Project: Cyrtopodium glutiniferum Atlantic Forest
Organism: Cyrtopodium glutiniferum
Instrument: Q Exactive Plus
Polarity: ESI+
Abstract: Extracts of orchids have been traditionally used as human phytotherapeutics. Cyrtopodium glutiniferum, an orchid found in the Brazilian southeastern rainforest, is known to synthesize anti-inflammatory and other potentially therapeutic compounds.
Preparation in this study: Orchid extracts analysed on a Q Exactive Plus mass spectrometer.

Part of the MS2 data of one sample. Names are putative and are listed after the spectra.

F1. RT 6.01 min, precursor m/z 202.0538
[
	Masse 60.0817 Int. 11
	Masse 70.0660 Int. 100 <C4H8N+>
	Masse 86.0971 Int. 5 <C5H12N+>
	Masse 86.9907 Int. 10 <C3H3OS+>
	Masse 95.0498 Int. 6 <C6H7O+>
	Masse 97.0292 Int. 11 <C5H5O2+>
	Masse 105.0009 Int. 5 <C3H5O2S+ (C5H7NO lost)>
	Masse 125.0241 Int. 8 <C6H5O3+ (C2H7NS lost)>
	Masse 128.0428 Int. 4
	Masse 129.0551 Int. 6 <C6H9O3+ (C2H3NS lost)>
	Masse 142.0322 Int. 9 <C6H8NOS+ (C2H4O2 lost)>
	Masse 156.0482 Int. 76 <C7H10NOS+ (CH2O2 lost)>
	Masse 157.0522 Int. 8
	Masse 157.0765 Int. 7
	Masse 160.0764 Int. 8
	Masse 170.0897 Int. 5
	Masse 175.0874 Int. 6
	Masse 184.0434 Int. 86 <C8H10NO2S+ (H2O lost)>
	Masse 184.1342 Int. 8
	Masse 185.0471 Int. 13
	Masse 185.0717 Int. 5
	Masse 202.0535 Int. 21 <C8H12NO3S+ (precursor)>
]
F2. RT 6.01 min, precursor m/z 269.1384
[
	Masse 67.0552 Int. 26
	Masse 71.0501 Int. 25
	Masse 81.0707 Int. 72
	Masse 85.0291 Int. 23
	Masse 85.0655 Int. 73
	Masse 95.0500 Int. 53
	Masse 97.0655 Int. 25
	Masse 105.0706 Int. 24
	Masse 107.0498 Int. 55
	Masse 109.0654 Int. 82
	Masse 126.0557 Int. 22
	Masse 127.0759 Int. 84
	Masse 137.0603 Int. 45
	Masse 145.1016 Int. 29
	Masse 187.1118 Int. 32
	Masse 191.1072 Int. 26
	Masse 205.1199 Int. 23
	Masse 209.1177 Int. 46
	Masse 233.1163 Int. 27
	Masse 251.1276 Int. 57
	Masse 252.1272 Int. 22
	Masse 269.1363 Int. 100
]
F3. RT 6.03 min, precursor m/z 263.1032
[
	Masse 56.0503 Int. 10 <C3H6N+>
	Masse 70.0659 Int. 21 <C4H8N+>
	Masse 84.0816 Int. 34 <C5H10N+>
	Masse 86.0972 Int. 11
	Masse 104.0536 Int. 26
	Masse 107.0497 Int. 14 <C7H7O+>
	Masse 116.0713 Int. 66 <C5H10NO2+>
	Masse 120.0814 Int. 67 <C8H10N+>
	Masse 130.0657 Int. 23 <C9H8N+>
	Masse 157.0765 Int. 100 <C10H9N2+>
	Masse 158.0607 Int. 25 <C10H8NO+>
	Masse 158.0802 Int. 14
	Masse 175.0874 Int. 59 <C10H11N2O+ (C3H4O3 lost)>
	Masse 176.0906 Int. 11
	Masse 203.0826 Int. 20 <C11H11N2O2+ (C2H4O2 lost)>
	Masse 217.1064 Int. 18
	Masse 217.1350 Int. 11
	Masse 221.0930 Int. 28 <C11H13N2O3+ (C2H2O lost)>
	Masse 245.0943 Int. 13 <C13H13N2O3+ (H2O lost)>
	Masse 245.1280 Int. 10
	Masse 246.0764 Int. 10
	Masse 246.1119 Int. 19
]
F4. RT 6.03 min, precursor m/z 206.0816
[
	Masse 69.0344 Int. 10 <C4H5O+>
	Masse 70.0660 Int. 85 <C4H8N+>
	Masse 81.0342 Int. 33 <C5H5O+>
	Masse 88.0223 Int. 17
	Masse 94.0660 Int. 10 <C6H8N+>
	Masse 105.0703 Int. 16 <C8H9+>
	Masse 108.0452 Int. 9 <C6H6NO+ (C5H6O2 lost)>
	Masse 110.0606 Int. 11 <C6H8NO+ (C5H4O2 lost)>
	Masse 116.0534 Int. 36
	Masse 122.0969 Int. 19 <C8H12N+ (C3O3 lost)>
	Masse 132.0813 Int. 32 <C9H10N+ (C2H2O3 lost)>
	Masse 146.0606 Int. 9 <C9H8NO+ (C2H4O2 lost)>
	Masse 147.0447 Int. 11 <C9H7O2+ (C2H5NO lost)>
	Masse 147.0811 Int. 14 <C10H11O+ (CHNO2 lost)>
	Masse 150.0918 Int. 100 <C9H12NO+ (C2O2 lost)>
	Masse 151.0956 Int. 11
	Masse 160.0762 Int. 27 <C10H10NO+ (CH2O2 lost)>
	Masse 178.0868 Int. 21 <C10H12NO2+ (CO lost)>
	Masse 188.0691 Int. 34
	Masse 188.0834 Int. 10
	Masse 189.1035 Int. 17
	Masse 206.0820 Int. 67 <C11H12NO3+ (precursor)>
]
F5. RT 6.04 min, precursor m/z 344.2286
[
	Masse 89.0605 Int. 100 <C4H9O2+>
	Masse 90.0638 Int. 5
	Masse 133.0865 Int. 45 <C6H13O3+>
	Masse 177.1126 Int. 12 <C8H17O4+>
	Masse 327.2022 Int. 90 <C14H31O8+ (NH3 lost)>
	Masse 328.2055 Int. 22
	Masse 344.2294 Int. 6 <C14H34NO8+ (precursor)>
]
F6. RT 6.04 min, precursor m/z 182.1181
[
	Masse 113.9643 Int. 4
	Masse 122.0606 Int. 100 <C7H8NO+ (C3H8O lost)>
	Masse 123.0640 Int. 11
	Masse 126.0555 Int. 4 <C6H8NO2+ (C4H8 lost)>
	Masse 136.0762 Int. 7 <C8H10NO+ (C2H6O lost)>
	Masse 164.1075 Int. 60 <C10H14NO+ (H2O lost)>
	Masse 165.1121 Int. 10
	Masse 182.1181 Int. 21 <C10H16NO2+ (precursor)>
]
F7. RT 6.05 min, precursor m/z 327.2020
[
	Masse 89.0605 Int. 100 <C4H9O2+>
	Masse 90.0639 Int. 4
	Masse 98.9849 Int. 22
	Masse 107.0498 Int. 5 <C7H7O+>
	Masse 116.0713 Int. 6
	Masse 133.0865 Int. 57 <C6H13O3+>
	Masse 174.9931 Int. 4
	Masse 177.1127 Int. 16 <C8H17O4+>
	Masse 283.1768 Int. 4 <C12H27O7+ (C2H4O lost)>
	Masse 309.1315 Int. 5
	Masse 327.2034 Int. 40 <C14H31O8+ (precursor)>
]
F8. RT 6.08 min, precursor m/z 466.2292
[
	Masse 70.0659 Int. 29
	Masse 84.0448 Int. 13
	Masse 84.0815 Int. 9
	Masse 85.0292 Int. 30 <C4H5O2+>
	Masse 85.0654 Int. 9 <C5H9O+>
	Masse 86.0972 Int. 36
	Masse 107.0499 Int. 51 <C7H7O+>
	Masse 120.0816 Int. 13
	Masse 125.0604 Int. 9 <C7H9O2+>
	Masse 127.0394 Int. 10 <C6H7O3+>
	Masse 127.0757 Int. 36 <C7H11O2+>
	Masse 130.0502 Int. 32
	Masse 136.0759 Int. 18
	Masse 137.0604 Int. 9 <C8H9O2+>
	Masse 147.0766 Int. 48
	Masse 187.1451 Int. 27
	Masse 233.1184 Int. 13 <C14H17O3+>
	Masse 251.1283 Int. 11 <C14H19O4+>
	Masse 269.1391 Int. 100 <C14H21O5+>
	Masse 306.2181 Int. 13
	Masse 338.2050 Int. 10
	Masse 361.2084 Int. 32
]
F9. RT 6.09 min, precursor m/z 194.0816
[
	Masse 93.0706 Int. 5
	Masse 98.0610 Int. 4
	Masse 117.0340 Int. 13 <C8H5O+ (C2H7NO2 lost)>
	Masse 135.0446 Int. 6 <C8H7O2+ (C2H5NO lost)>
	Masse 145.0289 Int. 54 <C9H5O2+ (CH7NO lost)>
	Masse 146.0322 Int. 7
	Masse 149.0603 Int. 7 <C9H9O2+ (CH3NO lost)>
	Masse 149.1077 Int. 5
	Masse 177.0552 Int. 100 <C10H9O3+ (NH3 lost)>
	Masse 177.1037 Int. 6
	Masse 178.0588 Int. 16
	Masse 194.0816 Int. 21 <C10H12NO3+ (precursor)>
]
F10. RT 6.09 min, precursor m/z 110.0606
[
	Masse 55.0552 Int. 3 <C4H7+ (C2HNO lost)>
	Masse 65.0395 Int. 1 <C5H5+ (CH3NO lost)>
	Masse 67.0425 Int. 1
	Masse 67.0550 Int. 1 <C5H7+ (HNCO lost)>
	Masse 68.0504 Int. 1 <C4H6N+ (C2H2O lost)>
	Masse 69.0344 Int. 1 <C4H5O+ (C2H3N lost)>
	Masse 69.0455 Int. 1
	Masse 82.0659 Int. 5 <C5H8N+ (CO lost)>
	Masse 83.0500 Int. 6 <C5H7O+ (HCN lost)>
	Masse 83.0611 Int. 1
	Masse 93.0457 Int. 2
	Masse 93.0706 Int. 1
	Masse 110.0607 Int. 100 <C6H8NO+ (precursor)>
]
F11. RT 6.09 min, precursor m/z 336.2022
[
	Masse 70.0659 Int. 16 <C4H8N+>
	Masse 72.0815 Int. 8 <C4H10N+>
	Masse 84.0815 Int. 10 <C5H10N+>
	Masse 85.0292 Int. 7 <C4H5O2+>
	Masse 86.0971 Int. 12 <C5H12N+>
	Masse 107.0500 Int. 23 <C7H7O+>
	Masse 135.0445 Int. 8 <C8H7O2+>
	Masse 153.0546 Int. 9 <C8H9O3+>
	Masse 167.0707 Int. 9 <C9H11O3+>
	Masse 168.1393 Int. 18 <C10H18NO+>
	Masse 175.0379 Int. 9
	Masse 186.1494 Int. 27 <C10H20NO2+>
	Masse 252.1602 Int. 30 <C14H22NO3+ (CH8O4 lost)>
	Masse 264.1605 Int. 9 <C15H22NO3+ (H8O4 lost)>
	Masse 282.1707 Int. 14 <C15H24NO4+ (3 H2O lost)>
	Masse 300.1820 Int. 37 <C15H26NO5+ (2 H2O lost)>
	Masse 301.1858 Int. 8
	Masse 318.1922 Int. 80 <C15H28NO6+ (H2O lost)>
	Masse 319.1296 Int. 8
	Masse 319.1650 Int. 6
	Masse 319.1974 Int. 16
	Masse 336.2026 Int. 100 <C15H30NO7+ (precursor)>
]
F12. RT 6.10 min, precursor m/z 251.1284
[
	Masse 79.0550 Int. 8 <C6H7+>
	Masse 91.0549 Int. 9 <C7H7+>
	Masse 93.0707 Int. 9 <C7H9+>
	Masse 97.0656 Int. 34 <C6H9O+>
	Masse 98.9849 Int. 36
	Masse 107.0498 Int. 14 <C7H7O+>
	Masse 111.0447 Int. 22 <C6H7O2+>
	Masse 121.0654 Int. 45 <C8H9O+>
	Masse 125.0602 Int. 26 <C7H9O2+>
	Masse 139.0758 Int. 52 <C8H11O2+>
	Masse 149.0602 Int. 18 <C9H9O2+>
	Masse 167.0707 Int. 25 <C9H11O3+ (C5H8O lost)>
	Masse 169.1015 Int. 11 <C13H13+ (CH6O4 lost)>
	Masse 187.1124 Int. 24 <C13H15O+ (CH2O2 + H2O lost)>
	Masse 189.0917 Int. 8 <C12H13O2+ (C2H6O2 lost)>
	Masse 191.1071 Int. 27 <C12H15O2+ (C2H4O2 lost)>
	Masse 205.1231 Int. 20 <C13H17O2+ (CH2O2 lost)>
	Masse 215.0822 Int. 10
	Masse 215.1071 Int. 16 <C14H15O2+ (2 H2O lost)>
	Masse 233.1174 Int. 52
	Masse 234.1212 Int. 13
	Masse 251.1285 Int. 100 <C14H19O4+ (precursor)>
]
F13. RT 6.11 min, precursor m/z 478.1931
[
	Masse 70.0659 Int. 13
	Masse 84.0815 Int. 10
	Masse 86.0971 Int. 13
	Masse 107.0498 Int. 7 <C7H7O+>
	Masse 120.0814 Int. 16
	Masse 137.0602 Int. 100 <C8H9O2+>
	Masse 138.0637 Int. 11
	Masse 157.1337 Int. 7
]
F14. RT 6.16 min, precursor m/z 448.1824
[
	Masse 57.0343 Int. 4 <C3H5O+>
	Masse 75.0449 Int. 5 <C3H7O2+>
	Masse 85.0291 Int. 5 <C4H5O2+>
	Masse 86.0972 Int. 5
	Masse 145.0289 Int. 31 <C9H5O2+>
	Masse 177.0552 Int. 100 <C10H9O3+>
	Masse 178.0586 Int. 14
	Masse 180.0422 Int. 6
	Masse 195.0657 Int. 15 <C10H11O4+>
	Masse 219.0649 Int. 7
	Masse 251.0922 Int. 52 <C13H15O5+>
	Masse 252.0962 Int. 9
	Masse 269.1027 Int. 35 <C13H17O6+>
	Masse 270.1062 Int. 5
	Masse 413.1450 Int. 13
	Masse 414.1487 Int. 4
]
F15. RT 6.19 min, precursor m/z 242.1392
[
	Masse 84.0452 Int. 23 <C4H6NO+>
	Masse 86.0972 Int. 28 <C5H12N+>
	Masse 102.0922 Int. 14 <C5H12NO+>
	Masse 108.0816 Int. 9 <C7H10N+>
	Masse 110.0971 Int. 13 <C7H12N+>
	Masse 120.0814 Int. 35 <C8H10N+>
	Masse 122.0970 Int. 49 <C8H12N+>
	Masse 132.1025 Int. 11 <C6H14NO2+>
	Masse 134.0972 Int. 11 <C9H12N+>
	Masse 137.1075 Int. 9
	Masse 138.0918 Int. 100 <C8H12NO+>
	Masse 139.0952 Int. 13
	Masse 152.1073 Int. 9 <C9H14NO+ (C3H6O3 lost)>
	Masse 166.0867 Int. 16 <C9H12NO2+ (C3H8O2 lost)>
	Masse 168.1020 Int. 10 <C9H14NO2+ (C3H6O2 lost)>
	Masse 178.1233 Int. 27 <C11H16NO+ (CH2O2 + H2O lost)>
	Masse 196.1337 Int. 32 <C11H18NO2+ (CH2O2 lost)>
	Masse 197.1278 Int. 19
	Masse 214.1444 Int. 68 <C11H20NO3+ (CO lost)>
	Masse 215.1478 Int. 13
	Masse 224.1289 Int. 11 <C12H18NO3+ (H2O lost)>
	Masse 242.1393 Int. 100 <C12H20NO4+ (precursor)>
]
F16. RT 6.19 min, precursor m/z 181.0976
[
	Masse 80.0502 Int. 1 <C5H6N+>
	Masse 93.0705 Int. 2 <C7H9+ (C2H4N2O2 lost)>
	Masse 121.0650 Int. 1 <C8H9O+ (CH4N2O lost)>
	Masse 121.1017 Int. 2
	Masse 122.0607 Int. 5 <C7H8NO+ (C2H5NO lost)>
	Masse 122.0845 Int. 5 <C7H10N2+•>
	Masse 135.0921 Int. 30 <C8H11N2+ (CH2O2 lost)>
	Masse 136.0764 Int. 5 <C8H10NO+ (CH3NO lost)>
	Masse 136.0992 Int. 7
	Masse 136.1122 Int. 1
	Masse 137.1083 Int. 2 <C8H13N2+ (CO2 lost)>
	Masse 139.0866 Int. 2 <C7H11N2O+ (C2H2O lost)>
	Masse 140.0346 Int. 5
	Masse 154.0867 Int. 1 <C8H12NO2+ (HCN lost)>
	Masse 163.0871 Int. 27 <C9H11N2O+ (H2O lost)>
	Masse 164.0708 Int. 3 <C9H10NO2+ (NH3 lost)>
	Masse 164.0904 Int. 4
	Masse 164.1074 Int. 3
	Masse 181.0978 Int. 100 <C9H13N2O2+ (precursor)>
]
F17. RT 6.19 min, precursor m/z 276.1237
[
	Masse 107.0498 Int. 52 <C7H7O+>
	Masse 108.0530 Int. 4
	Masse 108.0816 Int. 5 <C7H10N+>
	Masse 134.0605 Int. 24 <C8H8NO+>
	Masse 152.0711 Int. 100 <C8H10NO2+>
	Masse 153.0747 Int. 8
	Masse 170.0817 Int. 81 <C8H12NO3+>
	Masse 171.0848 Int. 6
	Masse 276.1223 Int. 22 <C15H18NO4+ (precursor)>
]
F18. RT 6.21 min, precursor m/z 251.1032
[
	Masse 81.0342 Int. 8 <C5H5O+>
	Masse 84.0452 Int. 14 <C4H6NO+>
	Masse 98.9849 Int. 50
	Masse 105.0706 Int. 42 <C8H9+>
	Masse 121.0657 Int. 9 <C8H9O+>
	Masse 122.0972 Int. 15 <C8H12N+>
	Masse 131.0863 Int. 6 <C10H11+>
	Masse 145.0290 Int. 14 <C9H5O2+>
	Masse 145.1013 Int. 9 <C11H13+>
	Masse 173.0721 Int. 8 <C10H9N2O+ (C2H6O3 lost)>
	Masse 177.0550 Int. 24 <C10H9O3+ (C2H6N2O lost)>
	Masse 179.0819 Int. 14 <C9H11N2O2+ (C3H4O2 lost)>
	Masse 187.1117 Int. 8
	Masse 191.1078 Int. 7
	Masse 215.0828 Int. 13 <C12H11N2O2+ (2 H2O lost)>
	Masse 223.1083 Int. 67 <C11H15N2O3+ (CO lost)>
	Masse 224.1120 Int. 10
	Masse 233.0934 Int. 11 <C12H13N2O3+ (H2O lost)>
	Masse 233.1189 Int. 11
	Masse 234.0776 Int. 10 <C12H12NO4+ (NH3 lost)>
	Masse 234.1142 Int. 15
	Masse 251.1040 Int. 100 <C12H15N2O4+ (precursor)>
]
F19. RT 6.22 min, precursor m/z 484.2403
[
	Masse 70.0659 Int. 35
	Masse 81.0705 Int. 11 <C6H9+>
	Masse 84.0815 Int. 18
	Masse 85.0289 Int. 11 <C4H5O2+>
	Masse 86.0972 Int. 29
	Masse 98.0605 Int. 12
	Masse 102.0921 Int. 100
	Masse 107.0499 Int. 78 <C7H7O+>
	Masse 124.0760 Int. 37
	Masse 125.0965 Int. 42 <C8H13O+>
	Masse 136.0759 Int. 18
	Masse 137.0606 Int. 14 <C8H9O2+>
	Masse 143.1074 Int. 12 <C8H15O2+>
	Masse 163.1123 Int. 12 <C11H15O+>
	Masse 216.0888 Int. 79 <C9H14NO5+>
	Masse 240.0889 Int. 15 <C11H14NO5+>
	Masse 286.0949 Int. 45
	Masse 287.1493 Int. 42
	Masse 305.1592 Int. 13
	Masse 365.1734 Int. 11
	Masse 379.1373 Int. 84
	Masse 398.1612 Int. 11
]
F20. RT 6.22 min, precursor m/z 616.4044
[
	Masse 70.0658 Int. 16 <C4H8N+>
	Masse 72.0816 Int. 63 <C4H10N+>
	Masse 84.0814 Int. 17 <C5H10N+>
	Masse 86.0971 Int. 52 <C5H12N+>
	Masse 129.1030 Int. 22 <C6H13N2O+>
	Masse 130.0866 Int. 12 <C6H12NO2+>
	Masse 143.1183 Int. 39 <C7H15N2O+>
	Masse 144.1213 Int. 4
	Masse 147.1133 Int. 14 <C6H15N2O2+>
	Masse 171.1133 Int. 35 <C8H15N2O2+>
	Masse 173.1288 Int. 15 <C8H17N2O2+>
	Masse 201.1240 Int. 10 <C9H17N2O3+>
	Masse 213.1247 Int. 5 <C10H17N2O3+>
	Masse 217.0857 Int. 3
	Masse 240.1353 Int. 27 <C11H18N3O3+>
	Masse 246.1827 Int. 10 <C11H24N3O3+>
	Masse 258.1454 Int. 16 <C11H20N3O4+>
	Masse 282.1841 Int. 3
	Masse 351.7153 Int. 3
	Masse 353.2184 Int. 4 <C16H33O8+>
	Masse 372.9737 Int. 3
	Masse 616.4058 Int. 100 <C28H54N7O8+ (precursor)>
]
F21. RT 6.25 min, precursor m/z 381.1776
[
	Masse 60.0566 Int. 20
	Masse 70.0660 Int. 46 <C4H8N+>
	Masse 72.0815 Int. 6 <C4H10N+>
	Masse 84.0816 Int. 25 <C5H10N+>
	Masse 91.0549 Int. 8 <C7H7+>
	Masse 107.0496 Int. 6 <C7H7O+>
	Masse 112.0875 Int. 11 <C5H10N3+>
	Masse 115.0875 Int. 7 <C5H11N2O+>
	Masse 116.0713 Int. 27 <C5H10NO2+>
	Masse 117.0699 Int. 9 <C9H9+>
	Masse 130.0865 Int. 17 <C6H12NO2+>
	Masse 130.0978 Int. 9 <C5H12N3O+>
	Masse 136.0762 Int. 13 <C8H10NO+>
	Masse 158.0928 Int. 20 <C6H12N3O2+>
	Masse 161.0604 Int. 6 <C10H9O2+>
	Masse 164.0712 Int. 6 <C9H10NO2+>
	Masse 175.1196 Int. 95 <C6H15N4O2+>
	Masse 175.1436 Int. 30
	Masse 176.1225 Int. 6
	Masse 201.0983 Int. 10
	Masse 335.1692 Int. 9
	Masse 381.1773 Int. 100 <C17H25N4O6+ (precursor)>
]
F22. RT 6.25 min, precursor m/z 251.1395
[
	Masse 84.0452 Int. 32 <C4H6NO+>
	Masse 98.9849 Int. 5
	Masse 105.0705 Int. 100 <C8H9+>
	Masse 106.0739 Int. 10
	Masse 122.0970 Int. 47 <C8H12N+>
	Masse 123.1004 Int. 5
	Masse 130.0504 Int. 6 <C5H8NO3+>
	Masse 205.1347 Int. 6 <C12H17N2O+ (CH2O2 lost)>
	Masse 234.1131 Int. 31 <C13H16NO3+ (NH3 lost)>
	Masse 235.1165 Int. 6
	Masse 251.1397 Int. 17 <C13H19N2O3+ (precursor)>
]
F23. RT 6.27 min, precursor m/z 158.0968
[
	Masse 55.9354 Int. 3
	Masse 70.0659 Int. 3 <C4H8N+ (C7H4 lost)>
	Masse 72.0452 Int. 6
	Masse 72.0815 Int. 2
	Masse 84.0815 Int. 4
	Masse 91.0548 Int. 3 <C7H7+ (C4H5N lost)>
	Masse 95.0500 Int. 3
	Masse 95.0864 Int. 2
	Masse 98.0608 Int. 5
	Masse 99.0448 Int. 4
	Masse 112.0763 Int. 7
	Masse 114.0556 Int. 2
	Masse 116.1074 Int. 3
	Masse 117.0584 Int. 3
	Masse 117.0704 Int. 6 <C9H9+ (C2H3N lost)>
	Masse 130.0657 Int. 7 <C9H8N+ (C2H4 lost)>
	Masse 131.0860 Int. 7 <C10H11+ (HCN lost)>
	Masse 140.0712 Int. 4
	Masse 143.0734 Int. 33 <C10H9N+•>
	Masse 144.0772 Int. 6
	Masse 146.9616 Int. 3
	Masse 158.0968 Int. 100 <C11H12N+ (precursor)>
]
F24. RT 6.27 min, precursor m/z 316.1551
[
	Masse 86.0608 Int. 5 <C4H8NO+>
	Masse 87.0448 Int. 9 <C4H7O2+>
	Masse 104.0713 Int. 46 <C4H10NO2+>
	Masse 107.0497 Int. 100 <C7H7O+>
	Masse 108.0531 Int. 8
	Masse 130.0656 Int. 7 <C9H8N+>
	Masse 188.0712 Int. 10 <C11H10NO2+>
	Masse 210.1130 Int. 29 <C11H16NO3+>
	Masse 316.1565 Int. 18 <C18H22NO4+ (precursor)>
]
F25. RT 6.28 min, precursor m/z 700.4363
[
	Masse 72.0816 Int. 18 <C4H10N+>
	Masse 84.0815 Int. 67 <C5H10N+>
	Masse 86.0972 Int. 18 <C5H12N+>
	Masse 129.1028 Int. 100 <C6H13N2O+>
	Masse 130.1069 Int. 4
	Masse 133.0615 Int. 8 <C4H9N2O3+>
	Masse 143.1184 Int. 15 <C7H15N2O+>
	Masse 183.1492 Int. 5
	Masse 210.1609 Int. 6 <C11H20N3O+>
	Masse 398.2752 Int. 6 <C14H36N7O6+>
	Masse 700.4368 Int. 84 <C31H58N9O9+ (precursor)>
]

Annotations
F1 (202.0538): Ion C8H12NO3S+, likely [M+H]+ of C8H11NO3S; structure open.
F2 (269.1384): Not annotated.
F3 (263.1032): Ion C13H15N2O4+, likely [M+H]+ of C13H14N2O4; structure open.
F4 (206.0816): The ion is C11H12NO3+. (p = 0.98)
F5 (344.2286): heptaethylene glycol, OCCOCCOCCOCCOCCOCCOCCO or a close isomer (C14H30O8, [M+NH4]+).
Structure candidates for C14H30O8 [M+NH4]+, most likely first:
heptaethylene glycol, OCCOCCOCCOCCOCCOCCOCCO (0.48)
other (0.52)
F6 (182.1181): Ion C10H16NO2+, likely [M+H]+ of C10H15NO2; structure open.
F7 (327.2020): heptaethylene glycol, OCCOCCOCCOCCOCCOCCOCCO or a close isomer (C14H30O8, [M+H]+). Class: Organooxygen compounds. (p = 0.95).
Structure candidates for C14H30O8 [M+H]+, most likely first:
heptaethylene glycol, OCCOCCOCCOCCOCCOCCOCCO (0.46)
other (0.54)
F8 (466.2292): The ion is C20H36NO11+.
F9 (194.0816): Formula C10H11NO3, ion [M+H]+. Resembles Ferulamide (COc1cc(C=CC(N)=O)ccc1O) but not peak for peak; possibly an isomer.
F10 (110.0606): The ion is C6H8NO+.
F11 (336.2022): Ion C15H30NO7+, likely [M+H]+ of C15H29NO7; structure open.
F12 (251.1284): The ion is C14H19O4+. (p = 0.99)
F13 (478.1931): Ion C20H32NO12+, likely [M+NH4]+ of C20H28O12; structure open. Class: Organooxygen compounds. (p = 0.95).
Structure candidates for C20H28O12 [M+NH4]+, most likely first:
CC(=O)c1ccc(OC2OC(COC3OC(CO)C(O)C(O)C3O)C(O)C(O)C2O)cc1 (0.28)
CC(=O)c1ccc(OC2OC(CO)C(O)C(O)C2OC2OC(CO)C(O)C(O)C2O)cc1 (in silico) (0.03)
other (0.69)
F14 (448.1824): Ion C19H30NO11+, likely [M+NH4]+ of C19H26O11; structure open. (p = 0.95)
F15 (242.1392): Ion C12H20NO4+, likely [M+H]+ of C12H19NO4; structure open. (p = 0.95)
F16 (181.0976): The ion is C9H13N2O2+.
F17 (276.1237): Ion C15H18NO4+, likely [M+H]+ of C15H17NO4; structure open. (p = 0.94)
F18 (251.1032): The ion is C12H15N2O4+.
F19 (484.2403): The ion is C20H38NO12+. This ion alone may not settle the call. (p = 0.95)
F20 (616.4044): Ion C28H54N7O8+, likely [M+H]+ of C28H53N7O8; structure open.
F21 (381.1776): Ion C17H25N4O6+, likely [M+H]+ of C17H24N4O6; structure open. (p = 0.96).
Structure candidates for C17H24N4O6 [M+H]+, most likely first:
N=C(N)NCCCC(NC(=O)CC(O)(Cc1ccccc1)C(=O)O)C(=O)O (in silico) (0.14)
other (0.86)
F22 (251.1395): Ion C13H19N2O3+, likely [M+H]+ of C13H18N2O3; structure open. Class: Carboxylic acids and derivatives. (p = 0.98).
Structure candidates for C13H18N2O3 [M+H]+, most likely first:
2-amino-5-oxo-5-(2-phenylethylamino)pentanoic acid, NC(CCC(=O)NCCc1ccccc1)C(=O)O (in silico) (0.23)
other (0.77)
F23 (158.0968): The ion is C11H12N+. (p = 0.94)
F24 (316.1551): The ion is C18H22NO4+. (p = 1.00)
F25 (700.4363): Ion C31H58N9O9+, likely [M+H]+ of C31H57N9O9; structure open.
